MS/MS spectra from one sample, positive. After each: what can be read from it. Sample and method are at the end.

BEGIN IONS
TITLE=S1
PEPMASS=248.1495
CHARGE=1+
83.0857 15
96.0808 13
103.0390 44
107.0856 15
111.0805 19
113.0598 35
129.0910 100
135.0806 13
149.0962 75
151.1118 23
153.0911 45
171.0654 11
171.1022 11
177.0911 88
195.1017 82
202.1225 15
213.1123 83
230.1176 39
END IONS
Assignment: Likely formula C11H18O5 ([M+NH4]+, ion C11H22NO5+). Confidence 0.96. Retention 3.8 min.
Peaks: m/z 83.0857 C6H11+; m/z 103.0390 C4H7O3+; m/z 107.0856 C8H11+; m/z 111.0805 C7H11O+; m/z 113.0598 C6H9O2+; m/z 129.0910 C7H13O2+; m/z 135.0806 C9H11O+; m/z 149.0962 C10H13O+ (CH9NO4 lost); m/z 151.1118 C10H15O+ (CH7NO4 lost); m/z 153.0911 C9H13O2+ (C2H9NO3 lost); m/z 171.0654 C8H11O4+ (C3H11NO lost); m/z 171.1022 C9H15O3+ (C2H7NO2 lost); m/z 177.0911 C11H13O2+ (H9NO3 lost); m/z 195.1017 C11H15O3+ (2 H2O + NH3 lost); m/z 213.1123 C11H17O4+ (H2O + NH3 lost)

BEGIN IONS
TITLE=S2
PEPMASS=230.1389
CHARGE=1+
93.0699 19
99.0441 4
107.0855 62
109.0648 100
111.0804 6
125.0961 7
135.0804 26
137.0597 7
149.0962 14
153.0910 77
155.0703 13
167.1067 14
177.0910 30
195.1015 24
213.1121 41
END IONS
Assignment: Composition C11H20NO4+; not identified further. Confidence 1.00. Retention 3.9 min.
Peaks: m/z 93.0699 C7H9+; m/z 99.0441 C5H7O2+; m/z 107.0855 C8H11+; m/z 109.0648 C7H9O+; m/z 111.0804 C7H11O+; m/z 125.0961 C8H13O+; m/z 135.0804 C9H11O+ (C2H9NO3 lost); m/z 137.0597 C8H9O2+ (C3H11NO2 lost); m/z 149.0962 C10H13O+ (CH7NO3 lost); m/z 153.0910 C9H13O2+ (C2H7NO2 lost); m/z 155.0703 C8H11O3+ (C3H9NO lost); m/z 167.1067 C10H15O2+ (CH5NO2 lost); m/z 177.0910 C11H13O2+ (2 H2O + NH3 lost); m/z 195.1015 C11H15O3+ (H2O + NH3 lost); m/z 213.1121 C11H17O4+ (NH3 lost)

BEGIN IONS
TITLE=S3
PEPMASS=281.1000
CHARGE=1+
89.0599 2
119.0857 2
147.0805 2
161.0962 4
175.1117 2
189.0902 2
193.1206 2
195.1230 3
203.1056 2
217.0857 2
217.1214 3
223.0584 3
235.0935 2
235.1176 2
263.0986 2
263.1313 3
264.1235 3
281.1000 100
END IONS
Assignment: Composition C12H18NaO6+; not identified further. Another ion of the same compound would help confirm this. Confidence 0.98. Retention 3.9 min.
Peaks: m/z 89.0599 C4H9O2+; m/z 119.0857 C9H11+; m/z 147.0805 C10H11O+; m/z 161.0962 C11H13O+; m/z 189.0902 C12H13O2+ (H5NaO4 lost); m/z 193.1206 C10H18NaO2+ (C2O4 lost); m/z 223.0584 C9H12NaO5+ (C3H6O lost); m/z 235.0935 C11H16NaO4+ (CH2O2 lost); m/z 281.1000 C12H18NaO6+ precursor

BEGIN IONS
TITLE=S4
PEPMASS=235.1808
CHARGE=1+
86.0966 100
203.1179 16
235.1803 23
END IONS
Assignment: Likely formula C14H22N2O ([M+H]+, ion C14H23N2O+). Confidence 0.98. Retention 3.9 min.
Peaks: m/z 86.0966 C5H12N+; m/z 235.1803 C14H23N2O+ precursor

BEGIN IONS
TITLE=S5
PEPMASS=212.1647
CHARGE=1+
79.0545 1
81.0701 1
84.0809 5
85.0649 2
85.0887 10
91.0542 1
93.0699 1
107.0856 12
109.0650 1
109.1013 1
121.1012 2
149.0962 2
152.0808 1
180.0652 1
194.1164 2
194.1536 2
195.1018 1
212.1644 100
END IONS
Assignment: Composition C12H22NO2+; not identified further. Confidence 1.00. Retention 4.0 min.
Peaks: m/z 79.0545 C6H7+; m/z 81.0701 C6H9+; m/z 84.0809 C5H10N+; m/z 85.0649 C5H9O+; m/z 91.0542 C7H7+; m/z 93.0699 C7H9+; m/z 107.0856 C8H11+; m/z 109.0650 C7H9O+; m/z 109.1013 C8H13+; m/z 149.0962 C10H13O+ (C2H9NO lost); m/z 194.1536 C12H20NO+ (H2O lost); m/z 212.1644 C12H22NO2+ precursor

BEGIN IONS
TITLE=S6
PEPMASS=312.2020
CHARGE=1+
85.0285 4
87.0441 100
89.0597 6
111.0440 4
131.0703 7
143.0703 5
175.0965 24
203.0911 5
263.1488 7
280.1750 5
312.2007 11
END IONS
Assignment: Likely formula C13H26O7 ([M+NH4]+, ion C13H30NO7+). Likely class: Organooxygen compounds. Confidence 0.97. Retention 4.0 min.
Peaks: m/z 85.0285 C4H5O2+; m/z 87.0441 C4H7O2+; m/z 89.0597 C4H9O2+; m/z 111.0440 C6H7O2+; m/z 131.0703 C6H11O3+; m/z 143.0703 C7H11O3+; m/z 263.1488 C12H23O6+ (CH7NO lost); m/z 280.1750 C12H26NO6+ (CH4O lost); m/z 312.2007 C13H30NO7+ precursor
Candidates for C13H26O7 [M+NH4]+, with the chance of each: COCCOCCOCCOCCOCCOC(C)=O: 0.18; 2-methoxy-1,4,7,10,13,16-hexaoxacyclooctadecane, COC1COCCOCCOCCOCCOCCO1: 0.07; COCCOCCOCCOCCOCCOCC=O: 0.03; none of these: 0.72

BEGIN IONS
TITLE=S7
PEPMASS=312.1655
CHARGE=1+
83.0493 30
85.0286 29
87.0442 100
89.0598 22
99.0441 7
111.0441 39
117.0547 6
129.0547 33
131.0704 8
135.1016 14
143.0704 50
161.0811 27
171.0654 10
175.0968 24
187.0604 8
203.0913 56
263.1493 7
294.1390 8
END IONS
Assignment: Likely formula C12H22O8 ([M+NH4]+, ion C12H26NO8+). Confidence 0.98. Retention 4.0 min.
Peaks: m/z 83.0493 C5H7O+; m/z 85.0286 C4H5O2+; m/z 87.0442 C4H7O2+; m/z 89.0598 C4H9O2+; m/z 99.0441 C5H7O2+; m/z 111.0441 C6H7O2+; m/z 117.0547 C5H9O3+; m/z 129.0547 C6H9O3+; m/z 131.0704 C6H11O3+; m/z 135.1016 C6H15O3+; m/z 143.0704 C7H11O3+; m/z 161.0811 C7H13O4+; m/z 171.0654 C8H11O4+; m/z 175.0968 C8H15O4+; m/z 203.0913 C9H15O5+

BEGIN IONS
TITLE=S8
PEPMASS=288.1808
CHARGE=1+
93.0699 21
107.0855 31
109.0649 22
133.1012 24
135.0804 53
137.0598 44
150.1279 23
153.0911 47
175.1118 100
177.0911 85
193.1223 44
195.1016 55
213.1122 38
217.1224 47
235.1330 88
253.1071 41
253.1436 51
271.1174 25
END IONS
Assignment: Composition C14H26NO5+; not identified further. Confidence 1.00. Retention 4.1 min.
Peaks: m/z 93.0699 C7H9+; m/z 107.0855 C8H11+; m/z 109.0649 C7H9O+; m/z 133.1012 C10H13+; m/z 135.0804 C9H11O+; m/z 137.0598 C8H9O2+; m/z 150.1279 C10H16N+; m/z 153.0911 C9H13O2+; m/z 175.1118 C12H15O+; m/z 177.0911 C11H13O2+; m/z 193.1223 C12H17O2+ (C2H9NO3 lost); m/z 195.1016 C11H15O3+ (C3H11NO2 lost); m/z 213.1122 C11H17O4+ (C3H9NO lost); m/z 217.1224 C14H17O2+ (H9NO3 lost); m/z 235.1330 C14H19O3+ (2 H2O + NH3 lost); m/z 253.1436 C14H21O4+ (H2O + NH3 lost)

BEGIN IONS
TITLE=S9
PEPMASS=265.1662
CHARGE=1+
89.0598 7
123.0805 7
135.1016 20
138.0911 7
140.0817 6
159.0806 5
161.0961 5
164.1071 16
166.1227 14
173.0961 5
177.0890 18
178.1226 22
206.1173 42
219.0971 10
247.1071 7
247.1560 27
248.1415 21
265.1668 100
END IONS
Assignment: Formula C13H20N4O2 ([M+H]+), rings plus double bonds: 6. No structure assigned. Retention 4.1 min.
Peaks: m/z 138.0911 C8H12NO+; m/z 140.0817 C6H10N3O+; m/z 159.0806 C11H11O+; m/z 161.0961 C11H13O+; m/z 164.1071 C10H14NO+; m/z 166.1227 C10H16NO+ (C3H5N3O lost); m/z 177.0890 C9H11N3O+•; m/z 178.1226 C11H16NO+ (C2H5N3O lost); m/z 206.1173 C12H16NO2+ (CH5N3 lost); m/z 247.1560 C13H19N4O+ (H2O lost); m/z 265.1668 C13H21N4O2+ precursor

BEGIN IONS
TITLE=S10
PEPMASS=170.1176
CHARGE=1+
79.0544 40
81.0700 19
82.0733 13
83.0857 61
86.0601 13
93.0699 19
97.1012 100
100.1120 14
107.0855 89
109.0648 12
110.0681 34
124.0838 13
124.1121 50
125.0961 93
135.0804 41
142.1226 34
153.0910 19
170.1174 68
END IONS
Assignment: Composition C9H16NO2+; not identified further. Confidence 1.00. Retention 4.1 min.
Peaks: m/z 79.0544 C6H7+ (C3H9NO2 lost); m/z 81.0700 C6H9+ (C3H7NO2 lost); m/z 83.0857 C6H11+ (C3H5NO2 lost); m/z 86.0601 C4H8NO+ (C5H8O lost); m/z 93.0699 C7H9+ (C2H7NO2 lost); m/z 97.1012 C7H13+ (C2H3NO2 lost); m/z 100.1120 C6H14N+ (C3H2O2 lost); m/z 107.0855 C8H11+ (CH5NO2 lost); m/z 109.0648 C7H9O+ (C2H7NO lost); m/z 124.1121 C8H14N+ (CH2O2 lost); m/z 125.0961 C8H13O+ (CH3NO lost); m/z 135.0804 C9H11O+ (H2O + NH3 lost); m/z 142.1226 C8H16NO+ (CO lost); m/z 153.0910 C9H13O2+ (NH3 lost); m/z 170.1174 C9H16NO2+ precursor

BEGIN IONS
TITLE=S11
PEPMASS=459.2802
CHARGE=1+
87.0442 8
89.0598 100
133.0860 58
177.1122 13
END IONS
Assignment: Composition C20H43O11+; not identified further. Likely class: Organooxygen compounds. Confidence 0.99. Retention 4.1 min.
Peaks: m/z 87.0442 C4H7O2+; m/z 89.0598 C4H9O2+; m/z 133.0860 C6H13O3+; m/z 177.1122 C8H17O4+

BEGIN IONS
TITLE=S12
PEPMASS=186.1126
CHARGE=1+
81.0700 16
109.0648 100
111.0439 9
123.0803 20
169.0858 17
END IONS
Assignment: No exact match. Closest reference: a known compound, NCC1(CC(=O)O)CC2CCCC21 ([M+H]+ 184.1332), shifted by +1.9793 (+O -CH2). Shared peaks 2, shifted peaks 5. Ion C9H16NO3+, neutral C9H15NO3. The formula is firmer than the structure. Retention 4.1 min.
Peaks: m/z 81.0700 C6H9+; m/z 109.0648 C7H9O+ (C2H7NO2 lost); m/z 169.0858 C9H13O3+ (NH3 lost)

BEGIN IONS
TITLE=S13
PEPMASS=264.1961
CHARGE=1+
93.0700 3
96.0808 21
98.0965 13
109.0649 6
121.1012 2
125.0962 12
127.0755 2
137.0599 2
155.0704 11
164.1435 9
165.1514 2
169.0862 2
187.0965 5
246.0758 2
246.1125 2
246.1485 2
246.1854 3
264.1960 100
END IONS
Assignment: Composition C16H26NO2+; not identified further. Confidence 0.99. Retention 4.2 min.
Peaks: m/z 93.0700 C7H9+; m/z 96.0808 C6H10N+; m/z 98.0965 C6H12N+; m/z 109.0649 C7H9O+; m/z 125.0962 C8H13O+; m/z 127.0755 C7H11O2+; m/z 137.0599 C8H9O2+; m/z 164.1435 C11H18N+; m/z 246.1854 C16H24NO+ (H2O lost); m/z 264.1960 C16H26NO2+ precursor

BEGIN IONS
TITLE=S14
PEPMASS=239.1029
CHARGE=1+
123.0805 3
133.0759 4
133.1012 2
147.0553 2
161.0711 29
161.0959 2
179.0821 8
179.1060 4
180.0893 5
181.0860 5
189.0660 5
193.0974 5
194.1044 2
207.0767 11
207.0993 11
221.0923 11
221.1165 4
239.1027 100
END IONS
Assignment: Likely formula C11H14N2O4 ([M+H]+, ion C11H15N2O4+). Confidence 0.96. Retention 4.3 min.
Peaks: m/z 133.0759 C8H9N2+; m/z 133.1012 C10H13+; m/z 147.0553 C8H7N2O+ (C3H8O3 lost); m/z 161.0711 C9H9N2O+ (C2H6O3 lost); m/z 179.0821 C9H11N2O2+ (C2H4O2 lost); m/z 180.0893 C9H12N2O2+•; m/z 181.0860 C10H13O3+ (CH2N2O lost); m/z 189.0660 C10H9N2O2+ (CH6O2 lost); m/z 193.0974 C10H13N2O2+ (CH2O2 lost); m/z 207.0767 C10H11N2O3+ (CH4O lost); m/z 221.0923 C11H13N2O3+ (H2O lost); m/z 239.1027 C11H15N2O4+ precursor
Candidates for C11H14N2O4 [M+H]+, with the chance of each: 3-[5-(3-methoxy-3-oxopropyl)pyrazin-2-yl]propanoic acid, COC(=O)CCc1cnc(CCC(=O)O)cn1: 0.17; none of these: 0.83

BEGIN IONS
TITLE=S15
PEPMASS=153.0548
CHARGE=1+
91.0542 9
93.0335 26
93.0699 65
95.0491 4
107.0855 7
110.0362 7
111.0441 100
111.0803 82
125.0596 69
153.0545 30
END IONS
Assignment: Composition C8H9O3+; not identified further. Confidence 1.00. Retention 4.3 min.
Peaks: m/z 91.0542 C7H7+ (CH2O3 lost); m/z 93.0335 C6H5O+ (C2H4O2 lost); m/z 95.0491 C6H7O+ (C2H2O2 lost); m/z 111.0441 C6H7O2+ (C2H2O lost); m/z 125.0596 C7H9O2+ (CO lost); m/z 153.0545 C8H9O3+ precursor

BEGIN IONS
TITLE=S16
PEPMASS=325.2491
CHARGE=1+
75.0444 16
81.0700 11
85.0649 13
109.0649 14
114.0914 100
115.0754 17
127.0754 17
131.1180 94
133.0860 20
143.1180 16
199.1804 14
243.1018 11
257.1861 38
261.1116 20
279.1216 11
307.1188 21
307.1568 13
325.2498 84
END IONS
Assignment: Composition C18H33N2O3+; not identified further. Confidence 1.00. Retention 4.4 min.
Peaks: m/z 75.0444 C3H7O2+; m/z 81.0700 C6H9+; m/z 85.0649 C5H9O+; m/z 109.0649 C7H9O+; m/z 114.0914 C6H12NO+; m/z 115.0754 C6H11O2+; m/z 127.0754 C7H11O2+; m/z 131.1180 C6H15N2O+; m/z 143.1180 C7H15N2O+; m/z 199.1804 C11H23N2O+; m/z 257.1861 C13H25N2O3+ (C5H8 lost); m/z 325.2498 C18H33N2O3+ precursor

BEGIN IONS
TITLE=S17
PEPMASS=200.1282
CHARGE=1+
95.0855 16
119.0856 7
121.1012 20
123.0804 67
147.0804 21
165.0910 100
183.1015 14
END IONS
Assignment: Composition C10H18NO3+; not identified further. Confidence 1.00. Retention 4.4 min.
Peaks: m/z 95.0855 C7H11+; m/z 119.0856 C9H11+ (CH7NO3 lost); m/z 147.0804 C10H11O+ (2 H2O + NH3 lost); m/z 165.0910 C10H13O2+ (H2O + NH3 lost); m/z 183.1015 C10H15O3+ (NH3 lost)

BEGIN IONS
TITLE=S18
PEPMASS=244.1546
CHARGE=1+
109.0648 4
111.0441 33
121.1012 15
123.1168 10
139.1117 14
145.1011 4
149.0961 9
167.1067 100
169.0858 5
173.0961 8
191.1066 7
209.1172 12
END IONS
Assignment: Composition C12H22NO4+; not identified further. Confidence 1.00. Retention 4.4 min.
Peaks: m/z 109.0648 C7H9O+; m/z 111.0441 C6H7O2+; m/z 123.1168 C9H15+; m/z 139.1117 C9H15O+; m/z 145.1011 C11H13+ (CH9NO4 lost); m/z 149.0961 C10H13O+ (C2H9NO3 lost); m/z 167.1067 C10H15O2+ (C2H7NO2 lost); m/z 169.0858 C9H13O3+ (C3H9NO lost); m/z 173.0961 C12H13O+ (H9NO3 lost); m/z 191.1066 C12H15O2+ (2 H2O + NH3 lost); m/z 209.1172 C12H17O3+ (H2O + NH3 lost)

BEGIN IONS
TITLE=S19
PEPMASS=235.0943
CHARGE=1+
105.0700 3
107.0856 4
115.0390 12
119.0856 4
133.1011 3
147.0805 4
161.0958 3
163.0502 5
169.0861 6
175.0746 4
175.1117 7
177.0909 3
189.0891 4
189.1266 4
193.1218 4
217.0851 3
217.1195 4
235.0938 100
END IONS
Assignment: Composition C11H16NaO4+; not identified further. Another ion of the same compound would help confirm this. Confidence 0.98. Retention 4.4 min.
Peaks: m/z 105.0700 C8H9+; m/z 107.0856 C8H11+; m/z 115.0390 C5H7O3+; m/z 119.0856 C9H11+; m/z 133.1011 C10H13+; m/z 147.0805 C10H11O+ (CH5NaO3 lost); m/z 161.0958 C11H13O+ (H3NaO3 lost); m/z 169.0861 C9H13O3+ (C2H3NaO lost); m/z 175.0746 C11H11O2+ (H5NaO2 lost); m/z 177.0909 C11H13O2+ (H3NaO2 lost); m/z 189.0891 C10H14NaO2+ (CH2O2 lost); m/z 235.0938 C11H16NaO4+ precursor

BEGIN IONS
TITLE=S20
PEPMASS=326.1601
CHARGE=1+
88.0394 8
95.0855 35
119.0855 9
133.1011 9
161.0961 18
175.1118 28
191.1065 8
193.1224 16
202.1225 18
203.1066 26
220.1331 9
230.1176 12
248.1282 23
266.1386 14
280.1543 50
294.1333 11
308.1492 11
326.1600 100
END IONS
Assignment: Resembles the [M+H]+ spectrum of 3-Pyrrolidineacetic acid, 2-carboxy-4-[(1Z,3E,5R)-5-carboxy-1-methyl-1,3-hexadien-1-yl]-, (2S,3S,4S)- (CC(=CC=CC(C)C(=O)O)C1CNC(C(=O)O)C1CC(=O)O, m/z 312.1442); the precursor differs by +CH2. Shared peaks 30, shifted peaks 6. Ion C16H24NO6+, neutral C16H23NO6. Probably one more CH2 (methylated form or homolog); the site is not known. The scaffold is a hypothesis. Retention 4.4 min.
Peaks: m/z 88.0394 C3H6NO2+; m/z 95.0855 C7H11+; m/z 119.0855 C9H11+; m/z 133.1011 C10H13+; m/z 161.0961 C11H13O+; m/z 175.1118 C12H15O+; m/z 191.1065 C12H15O2+; m/z 193.1224 C12H17O2+; m/z 202.1225 C13H16NO+; m/z 203.1066 C13H15O2+; m/z 220.1331 C13H18NO2+; m/z 230.1176 C14H16NO2+ (C2H8O4 lost); m/z 248.1282 C14H18NO3+ (C2H6O3 lost); m/z 266.1386 C14H20NO4+ (C2H4O2 lost); m/z 280.1543 C15H22NO4+ (CH2O2 lost); m/z 294.1333 C15H20NO5+ (CH4O lost); m/z 308.1492 C16H22NO5+ (H2O lost); m/z 326.1600 C16H24NO6+ precursor

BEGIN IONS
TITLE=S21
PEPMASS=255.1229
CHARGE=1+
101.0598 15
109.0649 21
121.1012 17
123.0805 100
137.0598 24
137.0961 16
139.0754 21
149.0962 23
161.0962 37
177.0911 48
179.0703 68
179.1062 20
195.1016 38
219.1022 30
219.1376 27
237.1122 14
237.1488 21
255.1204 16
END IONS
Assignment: Likely formula C13H18O5 ([M+H]+, ion C13H19O5+). Confidence 0.75. Retention 4.5 min.
Peaks: m/z 101.0598 C5H9O2+; m/z 109.0649 C7H9O+; m/z 137.0598 C8H9O2+; m/z 137.0961 C9H13O+; m/z 139.0754 C8H11O2+; m/z 149.0962 C10H13O+; m/z 161.0962 C11H13O+ (C2H6O4 lost); m/z 177.0911 C11H13O2+ (C2H6O3 lost); m/z 179.0703 C10H11O3+ (C3H8O2 lost); m/z 179.1062 C11H15O2+ (C2H4O3 lost); m/z 195.1016 C11H15O3+ (C2H4O2 lost); m/z 219.1022 C13H15O3+ (2 H2O lost); m/z 237.1122 C13H17O4+ (H2O lost); m/z 255.1204 C13H19O5+ precursor

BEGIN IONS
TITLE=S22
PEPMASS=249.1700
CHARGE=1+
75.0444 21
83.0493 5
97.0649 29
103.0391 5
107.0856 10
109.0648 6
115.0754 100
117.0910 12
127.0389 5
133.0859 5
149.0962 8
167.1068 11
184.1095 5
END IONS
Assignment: Likely formula C12H24O5 ([M+H]+, ion C12H25O5+). Confidence 0.96. Retention 4.5 min.
Peaks: m/z 75.0444 C3H7O2+; m/z 83.0493 C5H7O+; m/z 97.0649 C6H9O+; m/z 103.0391 C4H7O3+; m/z 107.0856 C8H11+; m/z 109.0648 C7H9O+; m/z 115.0754 C6H11O2+; m/z 117.0910 C6H13O2+; m/z 127.0389 C6H7O3+; m/z 133.0859 C6H13O3+; m/z 149.0962 C10H13O+; m/z 167.1068 C10H15O2+ (C2H10O3 lost)

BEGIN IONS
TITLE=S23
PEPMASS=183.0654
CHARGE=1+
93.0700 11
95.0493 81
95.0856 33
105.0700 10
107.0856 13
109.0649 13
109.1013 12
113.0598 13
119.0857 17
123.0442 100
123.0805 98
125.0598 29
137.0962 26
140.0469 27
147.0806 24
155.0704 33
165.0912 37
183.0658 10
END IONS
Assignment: Likely formula C9H10O4 ([M+H]+, ion C9H11O4+). Confidence 0.97. Retention 4.6 min.
Peaks: m/z 93.0700 C7H9+ (C2H2O4 lost); m/z 95.0493 C6H7O+ (C3H4O3 lost); m/z 95.0856 C7H11+ (C2O4 lost); m/z 105.0700 C8H9+ (CH2O4 lost); m/z 109.0649 C7H9O+ (C2H2O3 lost); m/z 113.0598 C6H9O2+ (C3H2O2 lost); m/z 123.0442 C7H7O2+ (C2H4O2 lost); m/z 125.0598 C7H9O2+ (C2H2O2 lost); m/z 140.0469 C7H8O3+•; m/z 155.0704 C8H11O3+ (CO lost); m/z 183.0658 C9H11O4+ precursor

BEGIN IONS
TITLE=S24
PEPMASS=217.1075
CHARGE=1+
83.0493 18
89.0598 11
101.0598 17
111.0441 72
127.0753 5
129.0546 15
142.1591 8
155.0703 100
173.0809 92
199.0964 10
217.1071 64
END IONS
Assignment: Composition C10H17O5+; not identified further. Confidence 0.99. Retention 4.6 min.
Peaks: m/z 83.0493 C5H7O+; m/z 89.0598 C4H9O2+; m/z 101.0598 C5H9O2+; m/z 111.0441 C6H7O2+; m/z 127.0753 C7H11O2+ (C3H6O3 lost); m/z 129.0546 C6H9O3+ (C4H8O2 lost); m/z 155.0703 C8H11O3+ (C2H6O2 lost); m/z 173.0809 C8H13O4+ (C2H4O lost); m/z 199.0964 C10H15O4+ (H2O lost); m/z 217.1071 C10H17O5+ precursor

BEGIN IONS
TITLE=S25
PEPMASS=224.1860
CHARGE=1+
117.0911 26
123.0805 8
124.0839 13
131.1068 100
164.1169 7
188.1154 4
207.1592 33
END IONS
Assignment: Likely formula C10H22O4 ([M+NH4]+, ion C10H26NO4+). Likely class: Organooxygen compounds. Confidence 0.95. Retention 4.7 min.
Peaks: m/z 117.0911 C6H13O2+; m/z 131.1068 C7H15O2+ (C3H11NO2 lost); m/z 207.1592 C10H23O4+ (NH3 lost)
Candidates for C10H22O4 [M+NH4]+, with the chance of each: COCC(C)OCC(C)OCC(C)O: 0.08; 3-[3-(3-methoxypropoxy)propoxy]propan-1-ol, COCCCOCCCOCCCO: 0.07; 1-[1-(2-methoxypropoxy)propan-2-yloxy]propan-2-ol, COC(C)COCC(C)OCC(C)O: 0.07; 1-[2-(2-methoxypropoxy)propoxy]propan-2-ol, COC(C)COC(C)COCC(C)O: 0.03; none of these: 0.75

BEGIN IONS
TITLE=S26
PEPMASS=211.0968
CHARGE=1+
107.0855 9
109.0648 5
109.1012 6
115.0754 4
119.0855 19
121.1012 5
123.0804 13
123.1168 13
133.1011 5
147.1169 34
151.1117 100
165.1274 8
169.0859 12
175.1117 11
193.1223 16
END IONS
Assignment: Composition C11H15O4+; not identified further. Confidence 0.99. Retention 4.7 min.
Peaks: m/z 107.0855 C8H11+; m/z 109.0648 C7H9O+; m/z 109.1012 C8H13+; m/z 115.0754 C6H11O2+ (C5H4O2 lost); m/z 119.0855 C9H11+ (C2H4O4 lost); m/z 123.1168 C9H15+ (C2O4 lost); m/z 133.1011 C10H13+ (CH2O4 lost); m/z 169.0859 C9H13O3+ (C2H2O lost)

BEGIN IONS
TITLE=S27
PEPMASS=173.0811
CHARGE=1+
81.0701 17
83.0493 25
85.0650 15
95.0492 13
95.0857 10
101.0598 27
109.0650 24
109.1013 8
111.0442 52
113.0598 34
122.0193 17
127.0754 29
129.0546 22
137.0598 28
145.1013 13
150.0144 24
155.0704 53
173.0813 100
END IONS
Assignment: Composition C8H13O4+; not identified further. May be an in-source fragment. Confidence 0.99. Co-elutes with S24, which gives this ion as a fragment: possibly formed in the source. Retention 4.7 min.
Peaks: m/z 81.0701 C6H9+ (C2H4O4 lost); m/z 83.0493 C5H7O+ (C3H6O3 lost); m/z 85.0650 C5H9O+ (C3H4O3 lost); m/z 95.0492 C6H7O+ (C2H6O3 lost); m/z 95.0857 C7H11+ (CH2O4 lost); m/z 101.0598 C5H9O2+ (C3H4O2 lost); m/z 109.0650 C7H9O+ (CH2O2 + H2O lost); m/z 111.0442 C6H7O2+ (C2H6O2 lost); m/z 113.0598 C6H9O2+ (C2H4O2 lost); m/z 127.0754 C7H11O2+ (CH2O2 lost); m/z 129.0546 C6H9O3+ (C2H4O lost); m/z 137.0598 C8H9O2+ (2 H2O lost); m/z 155.0704 C8H11O3+ (H2O lost); m/z 173.0813 C8H13O4+ precursor

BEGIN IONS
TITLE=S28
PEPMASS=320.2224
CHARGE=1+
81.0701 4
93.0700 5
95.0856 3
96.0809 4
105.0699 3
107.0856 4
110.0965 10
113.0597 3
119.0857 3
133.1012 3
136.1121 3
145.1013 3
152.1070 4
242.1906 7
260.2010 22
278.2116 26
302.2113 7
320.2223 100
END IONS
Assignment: Composition C19H30NO3+; not identified further. Confidence 1.00. Retention 4.7 min.
Peaks: m/z 81.0701 C6H9+; m/z 93.0700 C7H9+; m/z 95.0856 C7H11+; m/z 96.0809 C6H10N+; m/z 105.0699 C8H9+; m/z 107.0856 C8H11+; m/z 110.0965 C7H12N+; m/z 113.0597 C6H9O2+; m/z 119.0857 C9H11+; m/z 133.1012 C10H13+; m/z 136.1121 C9H14N+; m/z 145.1013 C11H13+; m/z 152.1070 C9H14NO+; m/z 242.1906 C17H24N+ (C2H6O3 lost); m/z 260.2010 C17H26NO+ (C2H4O2 lost); m/z 278.2116 C17H28NO2+ (C2H2O lost); m/z 302.2113 C19H28NO2+ (H2O lost); m/z 320.2223 C19H30NO3+ precursor

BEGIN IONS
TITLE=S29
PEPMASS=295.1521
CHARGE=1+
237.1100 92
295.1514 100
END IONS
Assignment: Composition C14H24NaO5+; not identified further. Another ion of the same compound would help confirm this. Confidence 0.96. Retention 4.7 min.
Peaks: m/z 237.1100 C11H18NaO4+ (C3H6O lost); m/z 295.1514 C14H24NaO5+ precursor

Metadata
Source given for the study: environmental samples
Mass spectrometer: Q Exactive
Preparation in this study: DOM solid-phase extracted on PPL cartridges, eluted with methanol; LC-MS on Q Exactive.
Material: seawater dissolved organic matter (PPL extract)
Setting: water depth 2 m
Extract: PPL solid-phase extraction, methanol
Project: DOM - Patagonia Fjord
